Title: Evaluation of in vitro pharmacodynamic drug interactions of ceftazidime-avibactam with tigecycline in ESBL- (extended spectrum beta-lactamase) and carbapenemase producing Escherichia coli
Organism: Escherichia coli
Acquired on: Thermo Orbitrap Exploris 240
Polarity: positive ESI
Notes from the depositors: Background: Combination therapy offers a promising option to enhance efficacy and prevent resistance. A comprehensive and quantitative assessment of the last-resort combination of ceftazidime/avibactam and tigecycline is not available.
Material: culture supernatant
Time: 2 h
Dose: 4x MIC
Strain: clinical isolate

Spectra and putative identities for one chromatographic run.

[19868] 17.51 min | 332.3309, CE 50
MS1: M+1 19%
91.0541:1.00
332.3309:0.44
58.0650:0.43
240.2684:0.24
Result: The ion is C23H42N+. (p = 1.00).
Fragment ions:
332.3309 precursor
240.2684 C16H34N+ loss of C7H8
91.0541 C7H7+
58.0650 C3H8N+

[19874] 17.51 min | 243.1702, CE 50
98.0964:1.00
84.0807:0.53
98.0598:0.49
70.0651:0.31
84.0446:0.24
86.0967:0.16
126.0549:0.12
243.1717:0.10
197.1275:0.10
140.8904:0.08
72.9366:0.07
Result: The ion is C12H23N2O3+. (p = 0.96).
Fragment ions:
243.1717 precursor
197.1275 C10H17N2O2+ loss of C2H6O
126.0549 C6H8NO2+ loss of C6H15NO
98.0964 C6H12N+ loss of C6H11NO3
98.0598 C5H8NO+ loss of C7H15NO2
86.0967 C5H12N+ loss of C7H11NO3
84.0807 C5H10N+ loss of C7H13NO3
84.0446 C4H6NO+ loss of C8H17NO2
70.0651 C4H8N+ loss of C8H15NO3

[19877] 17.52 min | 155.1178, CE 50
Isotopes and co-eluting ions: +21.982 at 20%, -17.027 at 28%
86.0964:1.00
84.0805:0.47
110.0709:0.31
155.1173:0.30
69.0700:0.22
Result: The ion is C8H15N2O+. (p = 0.99).
Fragment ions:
155.1173 precursor
86.0964 C5H12N+ loss of C3H3NO
84.0805 C5H10N+ loss of C3H5NO
69.0700 C5H9+ loss of C3H6N2O

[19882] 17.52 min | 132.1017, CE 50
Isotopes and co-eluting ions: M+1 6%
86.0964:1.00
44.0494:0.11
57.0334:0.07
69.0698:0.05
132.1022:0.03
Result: [M+H]+ of C6H13NO2. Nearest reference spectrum Leucine, C(C)(C)CC(N)C(=O)O; the fit is partial, so an isomer is as likely. The spectrum does not separate it from Norleucine (CCCCC(N)C(=O)O).
Fragment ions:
132.1022 precursor
86.0964 C5H12N+ loss of CH2O2
69.0698 C5H9+ loss of CH5NO2
44.0494 C2H6N+ loss of C4H8O2

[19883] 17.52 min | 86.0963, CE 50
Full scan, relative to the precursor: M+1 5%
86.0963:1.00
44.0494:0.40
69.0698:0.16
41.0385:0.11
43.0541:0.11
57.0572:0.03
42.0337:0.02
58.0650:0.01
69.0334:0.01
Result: The ion is C5H12N+. May be an in-source fragment. (p = 1.00).
Fragment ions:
86.0963 precursor
69.0698 C5H9+ loss of NH3
44.0494 C2H6N+ loss of C3H6
43.0541 C3H7+ loss of C2H5N
42.0337 C2H4N+ loss of C3H8
41.0385 C3H5+ loss of C2H7N

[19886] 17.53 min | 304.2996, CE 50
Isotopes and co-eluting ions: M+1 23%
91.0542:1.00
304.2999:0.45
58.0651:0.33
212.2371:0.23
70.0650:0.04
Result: [M]+ of C21H38N: Benzododecinium, CCCCCCCCCCCC[N+](C)(C)Cc1ccccc1, or an isomer much like it. Likely class: Benzene and substituted derivatives. (p = 0.97).
Possible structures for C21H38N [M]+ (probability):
Benzododecinium, CCCCCCCCCCCC[N+](C)(C)Cc1ccccc1 (97%)
other (3%)
Fragment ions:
304.2999 precursor
212.2371 C14H30N+ loss of C7H8
91.0542 C7H7+
70.0650 C4H8N+
58.0651 C3H8N+

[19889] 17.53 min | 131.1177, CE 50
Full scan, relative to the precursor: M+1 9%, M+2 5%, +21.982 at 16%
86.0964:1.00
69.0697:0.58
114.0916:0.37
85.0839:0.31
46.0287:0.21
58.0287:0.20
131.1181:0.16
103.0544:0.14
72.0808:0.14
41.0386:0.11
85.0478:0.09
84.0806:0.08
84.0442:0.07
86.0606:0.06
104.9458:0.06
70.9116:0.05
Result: Ion C6H15N2O+, likely [M+H]+ of C6H14N2O; structure open. (p = 0.97).
Possible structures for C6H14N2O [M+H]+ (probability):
N-(5-aminopentyl)formamide, NCCCCCNC=O (45%)
other (55%)
Fragment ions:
131.1181 precursor
114.0916 C6H12NO+ loss of NH3
86.0964 C5H12N+ loss of CH3NO
86.0606 C4H8NO+ loss of C2H7N
84.0806 C5H10N+ loss of CH5NO
72.0808 C4H10N+ loss of C2H5NO
69.0697 C5H9+ loss of CH6N2O
58.0287 C2H4NO+ loss of C4H11N
46.0287 CH4NO+ loss of C5H11N
41.0386 C3H5+ loss of C3H10N2O

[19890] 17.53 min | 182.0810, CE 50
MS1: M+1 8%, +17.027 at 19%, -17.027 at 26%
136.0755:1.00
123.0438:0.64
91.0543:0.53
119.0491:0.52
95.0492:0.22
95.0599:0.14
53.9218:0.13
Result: Tyrosine, C9H11NO3, [M+H]+, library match (level 2). SMILES NC(Cc1ccc(O)cc1)C(=O)O.
Fragment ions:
136.0755 C8H10NO+ tyrosine immonium
123.0438 C7H7O2+ loss of C2H5NO
119.0491 C8H7O+ loss of CH5NO2
95.0492 C6H7O+ (piece *c1ccc(O)cc1)
91.0543 C7H7+ benzyl/tropylium

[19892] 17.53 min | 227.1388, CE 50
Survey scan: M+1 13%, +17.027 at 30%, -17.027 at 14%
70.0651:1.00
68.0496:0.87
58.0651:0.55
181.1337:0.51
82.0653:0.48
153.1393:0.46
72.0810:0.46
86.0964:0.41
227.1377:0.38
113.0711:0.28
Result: Ion C11H19N2O3+, likely [M+H]+ of C11H18N2O3; structure open. (p = 0.98).
Possible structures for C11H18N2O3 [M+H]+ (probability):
cyclo(L-Leu-L-4-Hyp), CC(C)CC1NC(=O)C2CC(O)CN2C1=O (12%)
CC(C)CC1NC(=O)C2C(O)CCN2C1=O (10%)
CCC(C)C1NC(=O)C2C(O)CCN2C1=O (7%)
CCC(C)C1NC(=O)C2CCC(O)N2C1=O (4%)
Staphyloamide A, CCC(C)C1NC(=O)C2(O)CCCN2C1=O (4%)
other (63%)
Fragment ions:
227.1377 precursor
181.1337 C10H17N2O+ loss of CH2O2
153.1393 C9H17N2+ loss of C2H2O3
113.0711 C5H9N2O+ loss of C6H10O2
86.0964 C5H12N+ loss of C6H7NO3
82.0653 C5H8N+ loss of C6H11NO3
72.0810 C4H10N+ loss of C7H9NO3
70.0651 C4H8N+ loss of C7H11NO3
68.0496 C4H6N+ loss of C7H13NO3
58.0651 C3H8N+ loss of C8H11NO3

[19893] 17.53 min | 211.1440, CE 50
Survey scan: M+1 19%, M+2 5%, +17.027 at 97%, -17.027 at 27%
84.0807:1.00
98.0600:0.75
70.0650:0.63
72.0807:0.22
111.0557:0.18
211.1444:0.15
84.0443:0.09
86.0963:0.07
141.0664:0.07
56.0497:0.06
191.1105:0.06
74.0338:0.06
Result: The ion is C11H19N2O2+. (p = 1.00).
Fragment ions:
211.1444 precursor
141.0664 C6H9N2O2+ loss of C5H10
111.0557 C5H7N2O+ loss of C6H12O
98.0600 C5H8NO+ loss of C6H11NO
86.0963 C5H12N+ loss of C6H7NO2
84.0807 C5H10N+ loss of C6H9NO2
84.0443 C4H6NO+ loss of C7H13NO
72.0807 C4H10N+ loss of C7H9NO2
70.0650 C4H8N+ loss of C7H11NO2
56.0497 C3H6N+ loss of C8H13NO2

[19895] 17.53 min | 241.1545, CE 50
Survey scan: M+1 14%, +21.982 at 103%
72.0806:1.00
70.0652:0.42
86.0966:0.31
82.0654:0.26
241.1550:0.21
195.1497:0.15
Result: The ion is C12H21N2O3+. (p = 1.00).
Fragment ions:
241.1550 precursor
195.1497 C11H19N2O+ loss of CH2O2
86.0966 C5H12N+ loss of C7H9NO3
82.0654 C5H8N+ loss of C7H13NO3
72.0806 C4H10N+ loss of C8H11NO3
70.0652 C4H8N+ loss of C8H13NO3

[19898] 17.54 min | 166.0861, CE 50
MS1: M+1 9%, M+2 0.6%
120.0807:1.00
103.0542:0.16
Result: C9H11NO2, seen as [M+H]+. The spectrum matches Phenylalanine, NC(Cc1ccccc1)C(=O)O (MSI level 2).
Fragment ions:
120.0807 C8H10N+ loss of CH2O2
103.0542 C8H7+ loss of CH5NO2

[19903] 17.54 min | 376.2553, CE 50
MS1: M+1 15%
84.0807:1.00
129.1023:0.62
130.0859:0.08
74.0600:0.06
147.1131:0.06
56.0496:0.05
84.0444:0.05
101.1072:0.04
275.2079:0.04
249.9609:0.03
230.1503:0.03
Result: Ion C16H34N5O5+, likely [M+H]+ of C16H33N5O5; structure open. (p = 0.99).
Possible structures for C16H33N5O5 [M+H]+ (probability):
lysylthreonyllysine, CC(O)C(NC(=O)C(N)CCCCN)C(=O)NC(CCCCN)C(=O)O (21%)
threonyllysyllysine, CC(O)C(N)C(=O)NC(CCCCN)C(=O)NC(CCCCN)C(=O)O (6%)
other (73%)
Fragment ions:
147.1131 C6H15N2O2+
130.0859 C6H12NO2+
129.1023 C6H13N2O+
84.0807 C5H10N+
84.0444 C4H6NO+
74.0600 C3H8NO+
56.0496 C3H6N+

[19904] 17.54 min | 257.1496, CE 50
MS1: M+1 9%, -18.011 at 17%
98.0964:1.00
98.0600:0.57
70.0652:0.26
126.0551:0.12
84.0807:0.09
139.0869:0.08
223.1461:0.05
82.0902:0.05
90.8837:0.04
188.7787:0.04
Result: Ion C12H21N2O4+, likely [M+H]+ of C12H20N2O4; structure open. Likely class: Carboxylic acids and derivatives. (p = 0.75).
Possible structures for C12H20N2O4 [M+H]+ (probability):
CCC(C)C(NC(=O)CN1CCCC1=O)C(=O)O (10%)
CC(C)CC(NC(=O)C1CCCN1C=O)C(=O)O (in silico) (6%)
CCC(C)C(NC(=O)C1CCCN1C=O)C(=O)O (in silico) (5%)
CC(C)CC(NC(=O)CN1CCCC1=O)C(=O)O (3%)
other (76%)
Fragment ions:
139.0869 C7H11N2O+ loss of C5H10O3
126.0551 C6H8NO2+ loss of C6H13NO2
98.0964 C6H12N+ loss of C6H9NO4
98.0600 C5H8NO+ loss of C7H13NO3
84.0807 C5H10N+ loss of C7H11NO4
70.0652 C4H8N+ loss of C8H13NO4

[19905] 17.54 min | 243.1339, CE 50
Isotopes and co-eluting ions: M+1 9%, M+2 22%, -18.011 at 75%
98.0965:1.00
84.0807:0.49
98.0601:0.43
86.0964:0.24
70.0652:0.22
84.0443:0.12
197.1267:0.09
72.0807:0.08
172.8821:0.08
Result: The ion is C11H19N2O4+. (p = 0.99).
Fragment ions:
98.0965 C6H12N+ loss of C5H7NO4
98.0601 C5H8NO+ loss of C6H11NO3
86.0964 C5H12N+ loss of C6H7NO4
84.0807 C5H10N+ loss of C6H9NO4
84.0443 C4H6NO+ loss of C7H13NO3
72.0807 C4H10N+ loss of C7H9NO4
70.0652 C4H8N+ loss of C7H11NO4

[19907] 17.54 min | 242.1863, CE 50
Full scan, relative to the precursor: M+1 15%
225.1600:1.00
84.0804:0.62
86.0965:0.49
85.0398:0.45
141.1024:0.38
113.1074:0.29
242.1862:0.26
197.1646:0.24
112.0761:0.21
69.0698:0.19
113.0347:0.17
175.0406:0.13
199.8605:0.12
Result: Ion C12H24N3O2+, likely [M+H]+ of C12H23N3O2; structure open. (p = 0.74).
Possible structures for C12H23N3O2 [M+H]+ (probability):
3-(4-aminobutyl)-6-(2-methylpropyl)piperazine-2,5-dione, CC(C)CC1NC(=O)C(CCCCN)NC1=O (34%)
3-(4-aminobutyl)-6-[(2S)-butan-2-yl]piperazine-2,5-dione, CCC(C)C1NC(=O)C(CCCCN)NC1=O (in silico) (12%)
other (54%)
Fragment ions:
242.1862 precursor
225.1600 C12H21N2O2+ loss of NH3
197.1646 C11H21N2O+ loss of CH3NO
141.1024 C7H13N2O+ loss of C5H11NO
113.1074 C6H13N2+ loss of C6H11NO2
113.0347 C4H5N2O2+ loss of C8H19N
112.0761 C6H10NO+ loss of C6H14N2O
86.0965 C5H12N+ loss of C7H12N2O2
85.0398 C3H5N2O+ loss of C9H19NO
84.0804 C5H10N+ loss of C7H14N2O2
69.0698 C5H9+ loss of C7H15N3O2

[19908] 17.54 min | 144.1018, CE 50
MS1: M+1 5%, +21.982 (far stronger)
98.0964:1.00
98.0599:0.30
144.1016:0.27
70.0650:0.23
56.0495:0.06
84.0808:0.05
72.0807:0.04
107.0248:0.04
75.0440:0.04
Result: The ion is C7H14NO2+. (p = 1.00).
Fragment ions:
144.1016 precursor
98.0964 C6H12N+ loss of CH2O2
98.0599 C5H8NO+ loss of C2H6O
84.0808 C5H10N+ loss of C2H4O2
72.0807 C4H10N+ loss of C3H4O2
70.0650 C4H8N+ loss of C3H6O2
56.0495 C3H6N+ loss of C4H8O2

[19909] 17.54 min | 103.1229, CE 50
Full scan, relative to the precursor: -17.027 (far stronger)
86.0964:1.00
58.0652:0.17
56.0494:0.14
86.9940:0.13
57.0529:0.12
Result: Ion C5H15N2+, likely [M+H]+ of C5H14N2; structure open. (p = 0.84).
Possible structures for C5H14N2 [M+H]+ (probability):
Cadaverine, NCCCCCN (18%)
Dimethylaminopropylamine, CN(C)CCCN (7%)
other (75%)
Fragment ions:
86.0964 C5H12N+ loss of NH3
58.0652 C3H8N+ loss of C2H7N
56.0494 C3H6N+ loss of C2H9N

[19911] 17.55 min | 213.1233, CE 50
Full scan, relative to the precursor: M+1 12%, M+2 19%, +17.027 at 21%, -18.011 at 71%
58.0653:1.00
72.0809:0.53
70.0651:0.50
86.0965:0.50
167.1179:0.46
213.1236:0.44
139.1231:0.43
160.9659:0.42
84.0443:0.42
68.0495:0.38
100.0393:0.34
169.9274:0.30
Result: The ion is C10H17N2O3+. (p = 0.99).
Fragment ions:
213.1236 precursor
167.1179 C9H15N2O+ loss of CH2O2
139.1231 C8H15N2+ loss of C2H2O3
100.0393 C4H6NO2+ loss of C6H11NO
86.0965 C5H12N+ loss of C5H5NO3
84.0443 C4H6NO+ loss of C6H11NO2
72.0809 C4H10N+ loss of C6H7NO3
70.0651 C4H8N+ loss of C6H9NO3
68.0495 C4H6N+ loss of C6H11NO3
58.0653 C3H8N+ loss of C7H9NO3

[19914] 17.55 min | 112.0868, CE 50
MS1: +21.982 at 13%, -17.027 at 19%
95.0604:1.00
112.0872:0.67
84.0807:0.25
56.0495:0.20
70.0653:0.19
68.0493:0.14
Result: The ion is C5H10N3+. (p = 1.00).
Fragment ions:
112.0872 precursor
95.0604 C5H7N2+ loss of NH3
70.0653 C4H8N+ loss of CH2N2
68.0493 C4H6N+ loss of CH4N2
56.0495 C3H6N+ loss of C2H4N2

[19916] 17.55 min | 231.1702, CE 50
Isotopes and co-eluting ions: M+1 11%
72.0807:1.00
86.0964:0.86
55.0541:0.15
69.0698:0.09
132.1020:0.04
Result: [M+H]+, C11H22N2O3, CCC(C)C(NC(=O)C(N)C(C)C)C(=O)O, ValylIsoleucine [level 2] Regioisomers cannot be ruled out by MS2.
Fragment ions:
132.1020 C6H14NO2+ loss of C5H9NO
86.0964 C5H12N+ loss of C6H11NO3
72.0807 C4H10N+ loss of C7H13NO3
55.0541 C4H7+ loss of C7H16N2O3

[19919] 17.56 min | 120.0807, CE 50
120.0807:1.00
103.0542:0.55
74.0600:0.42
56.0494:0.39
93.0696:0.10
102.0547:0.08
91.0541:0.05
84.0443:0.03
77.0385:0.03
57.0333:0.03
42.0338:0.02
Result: The ion is C8H10N+. May be an in-source fragment. (p = 1.00).
Fragment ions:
120.0807 precursor
103.0542 C8H7+ loss of NH3
93.0696 C7H9+ loss of HCN
91.0541 C7H7+ loss of CH3N
77.0385 C6H5+ loss of C2H5N
56.0494 C3H6N+ loss of C5H4

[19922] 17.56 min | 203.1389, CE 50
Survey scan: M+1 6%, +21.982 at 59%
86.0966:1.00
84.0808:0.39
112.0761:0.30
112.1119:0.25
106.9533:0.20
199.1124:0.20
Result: The ion is C9H19N2O3+. (p = 0.99).
Fragment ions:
112.1119 C7H14N+ loss of C2H5NO3
112.0761 C6H10NO+ loss of C3H9NO2
86.0966 C5H12N+ loss of C4H7NO3
84.0808 C5H10N+ loss of C4H9NO3

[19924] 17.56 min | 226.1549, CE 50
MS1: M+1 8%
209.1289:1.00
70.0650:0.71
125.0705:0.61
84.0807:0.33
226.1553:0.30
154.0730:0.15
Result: Ion C11H20N3O2+, likely [M+H]+ of C11H19N3O2; structure open. Likely class: Carboxylic acids and derivatives. (p = 0.82).
Possible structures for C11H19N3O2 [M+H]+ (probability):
NCCCCC1NC(=O)C2CCCN2C1=O (30%)
other (70%)
Fragment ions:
226.1553 precursor
209.1289 C11H17N2O2+ loss of NH3
154.0730 C7H10N2O2+•
125.0705 C6H9N2O+ loss of C5H11NO
84.0807 C5H10N+ loss of C6H10N2O2
70.0650 C4H8N+ loss of C7H12N2O2

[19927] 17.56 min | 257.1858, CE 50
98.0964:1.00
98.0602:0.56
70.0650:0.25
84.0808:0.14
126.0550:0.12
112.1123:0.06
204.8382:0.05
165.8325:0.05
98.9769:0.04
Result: The ion is C13H25N2O3+. (p = 0.97).
Fragment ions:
126.0550 C6H8NO2+ loss of C7H17NO
112.1123 C7H14N+ loss of C6H11NO3
98.0964 C6H12N+ loss of C7H13NO3
98.0602 C5H8NO+ loss of C8H17NO2
84.0808 C5H10N+ loss of C8H15NO3
70.0650 C4H8N+ loss of C9H17NO3

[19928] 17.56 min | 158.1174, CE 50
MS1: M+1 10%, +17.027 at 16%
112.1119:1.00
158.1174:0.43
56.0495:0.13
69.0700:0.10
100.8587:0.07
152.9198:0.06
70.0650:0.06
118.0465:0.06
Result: Ion C8H16NO2+, likely [M+H]+ of C8H15NO2; structure open. (p = 0.83).
Possible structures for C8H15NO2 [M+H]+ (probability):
2-(ethenylamino)-4-methylpentanoic acid, C=CNC(CC(C)C)C(=O)O (18%)
2-methyl-4-(2-methylpropyl)-1,3-oxazolidin-5-one, CC(C)CC1NC(C)OC1=O (9%)
2-(pentylideneamino)propanoic acid, CCCCC=NC(C)C(=O)O (6%)
C=CNC(C(=O)O)C(C)CC (in silico) (5%)
other (62%)
Fragment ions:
158.1174 precursor
112.1119 C7H14N+ loss of CH2O2
70.0650 C4H8N+ loss of C4H8O2
69.0700 C5H9+ loss of C3H7NO2
56.0495 C3H6N+ loss of C5H10O2

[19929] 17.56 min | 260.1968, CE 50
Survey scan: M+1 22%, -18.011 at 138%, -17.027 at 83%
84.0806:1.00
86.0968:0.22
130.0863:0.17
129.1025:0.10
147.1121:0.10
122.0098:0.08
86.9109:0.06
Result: Neutral formula C12H25N3O3 ([M+H]+); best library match H-Lys-Leu-OH, SMILES CC(C)CC(NC(=O)C(N)CCCCN)C(=O)O. The spectrum does not separate it from Lysyl-Isoleucine (CCC(C)C(NC(=O)C(N)CCCCN)C(=O)O).
Fragment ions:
147.1121 C6H15N2O2+ loss of C6H11NO
130.0863 C6H12NO2+ loss of C6H14N2O
129.1025 C6H13N2O+ loss of C6H13NO2
86.0968 C5H12N+ loss of C7H14N2O3
84.0806 C5H10N+ loss of C7H16N2O3

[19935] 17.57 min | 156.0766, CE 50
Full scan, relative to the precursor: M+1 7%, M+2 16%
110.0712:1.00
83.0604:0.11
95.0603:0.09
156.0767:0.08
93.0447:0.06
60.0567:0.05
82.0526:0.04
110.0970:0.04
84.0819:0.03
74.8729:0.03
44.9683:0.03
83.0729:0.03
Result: Level 2: histidine | C6H9N3O2 | [M+H]+ | NC(Cc1cnc[nH]1)C(=O)O A positional isomer or stereoisomer could give the same spectrum.
Fragment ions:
156.0767 precursor
110.0712 C5H8N3+ histidine immonium
95.0603 C5H7N2+ loss of CH3NO2
93.0447 C5H5N2+ loss of CH5NO2
83.0604 C4H7N2+ (piece *Cc1cnc[nH]1)

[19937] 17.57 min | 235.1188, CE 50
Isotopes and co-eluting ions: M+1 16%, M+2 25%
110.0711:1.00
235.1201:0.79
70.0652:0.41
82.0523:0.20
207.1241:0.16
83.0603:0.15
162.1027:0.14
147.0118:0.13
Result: [M+H]+, C11H14N4O2, O=C1NC(Cc2cnc[nH]2)C(=O)N2CCCC12, Cyclo(his-pro) [level 2].
Fragment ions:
235.1201 precursor
207.1241 C10H15N4O+ loss of CO
162.1027 C9H12N3+ loss of C2H3NO2
110.0711 C5H8N3+ loss of C6H7NO2
83.0603 C4H7N2+ loss of C7H8N2O2
70.0652 C4H8N+ loss of C7H7N3O2
